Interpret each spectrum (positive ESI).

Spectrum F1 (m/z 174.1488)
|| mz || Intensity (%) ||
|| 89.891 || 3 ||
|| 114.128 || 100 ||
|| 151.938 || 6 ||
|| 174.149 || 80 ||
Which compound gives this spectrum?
Ion C9H20NO2+, likely [M+H]+ of C9H19NO2; structure open. Likely class: Carboxylic acids and derivatives. Confidence 0.95. tR 0.4 min.
Peaks:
- 174.149 precursor
- 114.128 C7H16N+ (C2H4O2 lost)
Candidates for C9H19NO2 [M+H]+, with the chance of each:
- Imagabalin, CCCC(C)CC(N)CC(=O)O 14%
- other 86%

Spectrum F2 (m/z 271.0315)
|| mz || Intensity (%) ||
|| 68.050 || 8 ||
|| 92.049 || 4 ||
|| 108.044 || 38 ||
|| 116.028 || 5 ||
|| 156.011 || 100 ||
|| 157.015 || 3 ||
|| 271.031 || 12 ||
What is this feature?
Putatively sulfamethizole (C9H10N4O2S2, [M+H]+): Cc1nnc(NS(=O)(=O)c2ccc(N)cc2)s1. tR 2.5 min.
Peaks:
- 271.031 precursor
- 156.011 C6H6NO2S+
- 116.028 C3H6N3S+
- 108.044 C6H6NO+
- 92.049 C6H6N+

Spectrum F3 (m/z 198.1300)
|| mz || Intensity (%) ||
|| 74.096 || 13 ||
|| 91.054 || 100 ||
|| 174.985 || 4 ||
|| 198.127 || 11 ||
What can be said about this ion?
Composition C14H16N+; not identified further. Confidence 0.92. tR 2.7 min.
Peaks:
- 198.127 precursor
- 91.054 C7H7+

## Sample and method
Instrument: Q Exactive
Preparation in this study: Bile acid standards analysed by reverse-phase C18 UHPLC on a Thermo Q Exactive in positive electrospray mode with MS/MS; sulfadimethoxine internal standard.
Study design: Reference standards of bile acids and related lipids were analysed by LC-MS/MS to build a spectral library. Runs are individual standards, standard mixes, blanks and washes, so no biological comparison is designed.
Material: bile acid standard mix
Run type: standard
Method: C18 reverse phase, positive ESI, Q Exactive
Project: ONR Primary Bile acids
Keywords: GNPS, Metabolomics, Bile acids
